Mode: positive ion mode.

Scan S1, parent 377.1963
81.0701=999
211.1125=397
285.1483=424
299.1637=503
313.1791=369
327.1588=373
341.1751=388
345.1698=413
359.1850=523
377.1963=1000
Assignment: The ion is C21H29O6+. Confidence 1.00. RT 466 s.
Fragment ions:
- 81.0701 = C6H9+
- 211.1125 = C15H15O+ loss of C6H14O5
- 285.1483 = C18H21O3+ loss of C3H8O3
- 299.1637 = C19H23O3+ loss of C2H6O3
- 313.1791 = C20H25O3+ loss of CH2O2 + H2O
- 327.1588 = C20H23O4+ loss of CH6O2
- 341.1751 = C21H25O4+ loss of 2 H2O
- 345.1698 = C20H25O5+ loss of CH4O
- 359.1850 = C21H27O5+ loss of H2O
- 377.1963 = C21H29O6+ precursor

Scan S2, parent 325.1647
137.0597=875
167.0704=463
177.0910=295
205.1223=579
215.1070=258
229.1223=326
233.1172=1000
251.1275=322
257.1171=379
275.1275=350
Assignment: Likely formula C17H24O6 ([M+H]+, ion C17H25O6+). Confidence 0.86. RT 465 s.
Fragment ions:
- 137.0597 = C8H9O2+ loss of C9H16O4
- 167.0704 = C9H11O3+ loss of C8H14O3
- 177.0910 = C11H13O2+ loss of C6H12O4
- 205.1223 = C13H17O2+ loss of C4H8O4
- 215.1070 = C14H15O2+ loss of C3H10O4
- 229.1223 = C15H17O2+ loss of C2H8O4
- 233.1172 = C14H17O3+ loss of C3H8O3
- 251.1275 = C14H19O4+ loss of C3H6O2
- 257.1171 = C16H17O3+ loss of CH8O3
- 275.1275 = C16H19O4+ loss of CH6O2

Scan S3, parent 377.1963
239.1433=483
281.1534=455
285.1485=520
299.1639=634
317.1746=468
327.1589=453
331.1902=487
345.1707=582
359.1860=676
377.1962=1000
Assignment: The ion is C21H29O6+. Confidence 1.00. RT 473 s.
Fragment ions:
- 239.1433 = C17H19O+ loss of C4H10O5
- 281.1534 = C19H21O2+ loss of C2H8O4
- 285.1485 = C18H21O3+ loss of C3H8O3
- 299.1639 = C19H23O3+ loss of C2H6O3
- 317.1746 = C19H25O4+ loss of C2H4O2
- 327.1589 = C20H23O4+ loss of CH6O2
- 331.1902 = C20H27O4+ loss of CH2O2
- 345.1707 = C20H25O5+ loss of CH4O
- 359.1860 = C21H27O5+ loss of H2O
- 377.1962 = C21H29O6+ precursor

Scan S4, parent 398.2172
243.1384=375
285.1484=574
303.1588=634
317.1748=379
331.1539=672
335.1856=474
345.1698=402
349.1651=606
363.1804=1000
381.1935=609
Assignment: Likely formula C20H28O7 ([M+NH4]+, ion C20H32NO7+). Confidence 0.97. RT 469 s.
Fragment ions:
- 285.1484 = C18H21O3+ loss of C2H11NO4
- 303.1588 = C18H23O4+ loss of C2H9NO3
- 317.1748 = C19H25O4+ loss of CH7NO3
- 331.1539 = C19H23O5+ loss of CH9NO2
- 335.1856 = C19H27O5+ loss of CH5NO2
- 345.1698 = C20H25O5+ loss of 2 H2O + NH3
- 349.1651 = C19H25O6+ loss of CH7NO
- 363.1804 = C20H27O6+ loss of H2O + NH3

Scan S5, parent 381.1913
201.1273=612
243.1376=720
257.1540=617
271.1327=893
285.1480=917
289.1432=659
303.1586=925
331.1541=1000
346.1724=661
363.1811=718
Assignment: Likely formula C20H28O7 ([M+H]+, ion C20H29O7+). Confidence 0.96. RT 464 s.
Fragment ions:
- 201.1273 = C14H17O+ loss of C6H12O6
- 243.1376 = C16H19O2+ loss of C4H10O5
- 257.1540 = C17H21O2+ loss of C3H8O5
- 271.1327 = C17H19O3+ loss of C3H10O4
- 285.1480 = C18H21O3+ loss of C2H8O4
- 289.1432 = C17H21O4+ loss of C3H8O3
- 303.1586 = C18H23O4+ loss of C2H6O3
- 331.1541 = C19H23O5+ loss of CH6O2
- 363.1811 = C20H27O6+ loss of H2O

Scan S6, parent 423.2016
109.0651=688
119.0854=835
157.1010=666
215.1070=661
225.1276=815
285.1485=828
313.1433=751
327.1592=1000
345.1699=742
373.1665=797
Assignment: Likely formula C22H30O8 ([M+H]+, ion C22H31O8+). Confidence 0.84. RT 461 s.
Fragment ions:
- 109.0651 = C7H9O+
- 119.0854 = C9H11+
- 157.1010 = C12H13+
- 215.1070 = C14H15O2+
- 225.1276 = C16H17O+ loss of C6H14O7
- 285.1485 = C18H21O3+ loss of C4H10O5
- 313.1433 = C19H21O4+ loss of C3H10O4
- 327.1592 = C20H23O4+ loss of C2H8O4
- 345.1699 = C20H25O5+ loss of C2H6O3
- 373.1665 = C21H25O6+ loss of CH6O2

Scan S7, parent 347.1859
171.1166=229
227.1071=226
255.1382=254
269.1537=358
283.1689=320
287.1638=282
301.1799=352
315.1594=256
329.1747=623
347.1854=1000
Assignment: The ion is C20H27O5+. Confidence 1.00. RT 475 s.
Fragment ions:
- 171.1166 = C13H15+ loss of C7H12O5
- 227.1071 = C15H15O2+ loss of C5H12O3
- 255.1382 = C17H19O2+ loss of C3H8O3
- 269.1537 = C18H21O2+ loss of C2H6O3
- 283.1689 = C19H23O2+ loss of CH2O2 + H2O
- 287.1638 = C18H23O3+ loss of C2H4O2
- 301.1799 = C19H25O3+ loss of CH2O2
- 315.1594 = C19H23O4+ loss of CH4O
- 329.1747 = C20H25O4+ loss of H2O
- 347.1854 = C20H27O5+ precursor

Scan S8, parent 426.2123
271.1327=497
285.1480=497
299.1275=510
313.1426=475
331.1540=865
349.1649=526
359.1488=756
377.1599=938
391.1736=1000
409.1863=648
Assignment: Likely formula C21H28O8 ([M+NH4]+, ion C21H32NO8+). Confidence 0.94. RT 464 s.
Fragment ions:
- 285.1480 = C18H21O3+ loss of C3H11NO5
- 299.1275 = C18H19O4+ loss of C3H13NO4
- 313.1426 = C19H21O4+ loss of C2H11NO4
- 331.1540 = C19H23O5+ loss of C2H9NO3
- 349.1649 = C19H25O6+ loss of C2H7NO2
- 359.1488 = C20H23O6+ loss of CH9NO2
- 377.1599 = C20H25O7+ loss of CH7NO
- 391.1736 = C21H27O7+ loss of H2O + NH3
- 409.1863 = C21H29O8+ loss of NH3

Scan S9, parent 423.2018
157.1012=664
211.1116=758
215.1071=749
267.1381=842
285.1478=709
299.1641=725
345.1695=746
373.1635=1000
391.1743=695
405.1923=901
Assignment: No confident match or formula. RT 474 s.

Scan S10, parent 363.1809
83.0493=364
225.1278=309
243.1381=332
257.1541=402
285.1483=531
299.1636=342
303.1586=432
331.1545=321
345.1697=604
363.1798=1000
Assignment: The ion is C20H27O6+. Confidence 1.00. RT 475 s.
Fragment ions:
- 83.0493 = C5H7O+
- 225.1278 = C16H17O+ loss of C4H10O5
- 243.1381 = C16H19O2+ loss of C4H8O4
- 257.1541 = C17H21O2+ loss of C3H6O4
- 285.1483 = C18H21O3+ loss of C2H6O3
- 299.1636 = C19H23O3+ loss of CH2O2 + H2O
- 303.1586 = C18H23O4+ loss of C2H4O2
- 331.1545 = C19H23O5+ loss of CH4O
- 345.1697 = C20H25O5+ loss of H2O
- 363.1798 = C20H27O6+ precursor

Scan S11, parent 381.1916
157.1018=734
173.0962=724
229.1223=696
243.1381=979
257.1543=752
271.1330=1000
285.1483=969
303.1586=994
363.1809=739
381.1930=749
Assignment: Likely formula C20H28O7 ([M+H]+, ion C20H29O7+). Confidence 0.96. RT 472 s.
Fragment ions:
- 157.1018 = C12H13+
- 173.0962 = C12H13O+
- 229.1223 = C15H17O2+ loss of C5H12O5
- 243.1381 = C16H19O2+ loss of C4H10O5
- 257.1543 = C17H21O2+ loss of C3H8O5
- 271.1330 = C17H19O3+ loss of C3H10O4
- 285.1483 = C18H21O3+ loss of C2H8O4
- 303.1586 = C18H23O4+ loss of C2H6O3
- 363.1809 = C20H27O6+ loss of H2O
- 381.1930 = C20H29O7+ precursor

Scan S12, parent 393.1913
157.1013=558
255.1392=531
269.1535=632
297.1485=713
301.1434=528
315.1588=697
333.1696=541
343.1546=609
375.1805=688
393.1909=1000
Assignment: The ion is C21H29O7+. Confidence 1.00. RT 466 s.
Fragment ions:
- 157.1013 = C12H13+
- 255.1392 = C17H19O2+ loss of C4H10O5
- 269.1535 = C18H21O2+ loss of C3H8O5
- 297.1485 = C19H21O3+ loss of C2H8O4
- 301.1434 = C18H21O4+ loss of C3H8O3
- 315.1588 = C19H23O4+ loss of C2H6O3
- 333.1696 = C19H25O5+ loss of C2H4O2
- 343.1546 = C20H23O5+ loss of CH6O2
- 375.1805 = C21H27O6+ loss of H2O
- 393.1909 = C21H29O7+ precursor

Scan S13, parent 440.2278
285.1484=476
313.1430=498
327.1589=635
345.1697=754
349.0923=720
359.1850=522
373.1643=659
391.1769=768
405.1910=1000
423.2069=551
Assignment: Likely formula C22H30O8 ([M+NH4]+, ion C22H34NO8+). Confidence 0.95. RT 468 s.
Fragment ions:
- 313.1430 = C19H21O4+ loss of C3H13NO4
- 327.1589 = C20H23O4+ loss of C2H11NO4
- 345.1697 = C20H25O5+ loss of C2H9NO3
- 359.1850 = C21H27O5+ loss of CH7NO3
- 373.1643 = C21H25O6+ loss of CH9NO2
- 391.1769 = C21H27O7+ loss of CH7NO
- 405.1910 = C22H29O7+ loss of H2O + NH3

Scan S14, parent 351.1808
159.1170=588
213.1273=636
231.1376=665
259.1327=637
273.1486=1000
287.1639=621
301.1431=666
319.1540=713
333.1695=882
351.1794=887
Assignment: The ion is C19H27O6+. Confidence 1.00. RT 471 s.
Fragment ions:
- 159.1170 = C12H15+ loss of C7H12O6
- 213.1273 = C15H17O+ loss of C4H10O5
- 231.1376 = C15H19O2+ loss of C4H8O4
- 259.1327 = C16H19O3+ loss of C3H8O3
- 273.1486 = C17H21O3+ loss of C2H6O3
- 287.1639 = C18H23O3+ loss of CH2O2 + H2O
- 301.1431 = C18H21O4+ loss of CH6O2
- 319.1540 = C18H23O5+ loss of CH4O
- 333.1695 = C19H25O5+ loss of H2O
- 351.1794 = C19H27O6+ precursor

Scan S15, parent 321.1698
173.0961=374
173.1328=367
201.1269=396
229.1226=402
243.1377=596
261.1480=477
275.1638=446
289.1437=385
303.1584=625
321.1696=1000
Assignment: The ion is C18H25O5+. Confidence 1.00. RT 467 s.
Fragment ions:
- 173.0961 = C12H13O+ loss of C6H12O4
- 173.1328 = C13H17+ loss of C5H8O5
- 201.1269 = C14H17O+ loss of C4H8O4
- 229.1226 = C15H17O2+ loss of C3H8O3
- 243.1377 = C16H19O2+ loss of C2H6O3
- 261.1480 = C16H21O3+ loss of C2H4O2
- 275.1638 = C17H23O3+ loss of CH2O2
- 289.1437 = C17H21O4+ loss of CH4O
- 303.1584 = C18H23O4+ loss of H2O
- 321.1696 = C18H25O5+ precursor

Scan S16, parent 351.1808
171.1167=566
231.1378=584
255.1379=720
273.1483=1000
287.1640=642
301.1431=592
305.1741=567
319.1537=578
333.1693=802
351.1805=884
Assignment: Likely formula C19H26O6 ([M+H]+, ion C19H27O6+). Confidence 0.88. RT 465 s.
Fragment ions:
- 171.1167 = C13H15+ loss of C6H12O6
- 231.1378 = C15H19O2+ loss of C4H8O4
- 255.1379 = C17H19O2+ loss of C2H8O4
- 273.1483 = C17H21O3+ loss of C2H6O3
- 287.1640 = C18H23O3+ loss of CH2O2 + H2O
- 301.1431 = C18H21O4+ loss of CH6O2
- 305.1741 = C18H25O4+ loss of CH2O2
- 319.1537 = C18H23O5+ loss of CH4O
- 333.1693 = C19H25O5+ loss of H2O
- 351.1805 = C19H27O6+ precursor

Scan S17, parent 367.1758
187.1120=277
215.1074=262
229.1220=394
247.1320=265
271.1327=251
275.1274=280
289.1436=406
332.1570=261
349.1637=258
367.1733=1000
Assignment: Likely formula C19H26O7 ([M+H]+, ion C19H27O7+). Confidence 0.93. RT 472 s.
Fragment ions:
- 187.1120 = C13H15O+ loss of C6H12O6
- 215.1074 = C14H15O2+ loss of C5H12O5
- 229.1220 = C15H17O2+ loss of C4H10O5
- 247.1320 = C15H19O3+ loss of C4H8O4
- 271.1327 = C17H19O3+ loss of C2H8O4
- 275.1274 = C16H19O4+ loss of C3H8O3
- 289.1436 = C17H21O4+ loss of C2H6O3
- 349.1637 = C19H25O6+ loss of H2O
- 367.1733 = C19H27O7+ precursor

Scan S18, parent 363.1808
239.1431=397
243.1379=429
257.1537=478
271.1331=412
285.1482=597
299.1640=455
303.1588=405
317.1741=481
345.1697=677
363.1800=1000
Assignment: The ion is C20H27O6+. Confidence 1.00. RT 462 s.
Fragment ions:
- 239.1431 = C17H19O+ loss of C3H8O5
- 243.1379 = C16H19O2+ loss of C4H8O4
- 257.1537 = C17H21O2+ loss of C3H6O4
- 271.1331 = C17H19O3+ loss of C3H8O3
- 285.1482 = C18H21O3+ loss of C2H6O3
- 299.1640 = C19H23O3+ loss of CH2O2 + H2O
- 303.1588 = C18H23O4+ loss of C2H4O2
- 317.1741 = C19H25O4+ loss of CH2O2
- 345.1697 = C20H25O5+ loss of H2O
- 363.1800 = C20H27O6+ precursor

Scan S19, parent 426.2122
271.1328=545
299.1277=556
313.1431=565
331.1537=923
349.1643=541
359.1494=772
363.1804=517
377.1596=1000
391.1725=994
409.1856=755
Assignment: Likely formula C21H28O8 ([M+NH4]+, ion C21H32NO8+). Confidence 0.92. RT 474 s.
Fragment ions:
- 299.1277 = C18H19O4+ loss of C3H13NO4
- 313.1431 = C19H21O4+ loss of C2H11NO4
- 331.1537 = C19H23O5+ loss of C2H9NO3
- 349.1643 = C19H25O6+ loss of C2H7NO2
- 359.1494 = C20H23O6+ loss of CH9NO2
- 363.1804 = C20H27O6+ loss of CH5NO2
- 377.1596 = C20H25O7+ loss of CH7NO
- 409.1856 = C21H29O8+ loss of NH3

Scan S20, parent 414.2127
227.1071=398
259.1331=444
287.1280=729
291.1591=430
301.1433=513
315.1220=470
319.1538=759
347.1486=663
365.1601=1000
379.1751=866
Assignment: Likely formula C20H28O8 ([M+NH4]+, ion C20H32NO8+). Confidence 0.99. RT 472 s.
Fragment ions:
- 227.1071 = C15H15O2+ loss of C5H17NO6
- 287.1280 = C17H19O4+ loss of C3H13NO4
- 291.1591 = C17H23O4+ loss of C3H9NO4
- 301.1433 = C18H21O4+ loss of C2H11NO4
- 315.1220 = C18H19O5+ loss of C2H13NO3
- 319.1538 = C18H23O5+ loss of C2H9NO3
- 347.1486 = C19H23O6+ loss of CH9NO2
- 365.1601 = C19H25O7+ loss of CH7NO
- 379.1751 = C20H27O7+ loss of H2O + NH3

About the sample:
Source given for the study: environmental samples
MS platform: Q Exactive
Material: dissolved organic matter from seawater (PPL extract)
Extract: solid phase extraction (PPL), methanol
Method: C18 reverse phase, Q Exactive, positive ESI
Title: Lab ETNP 2017 and 2018
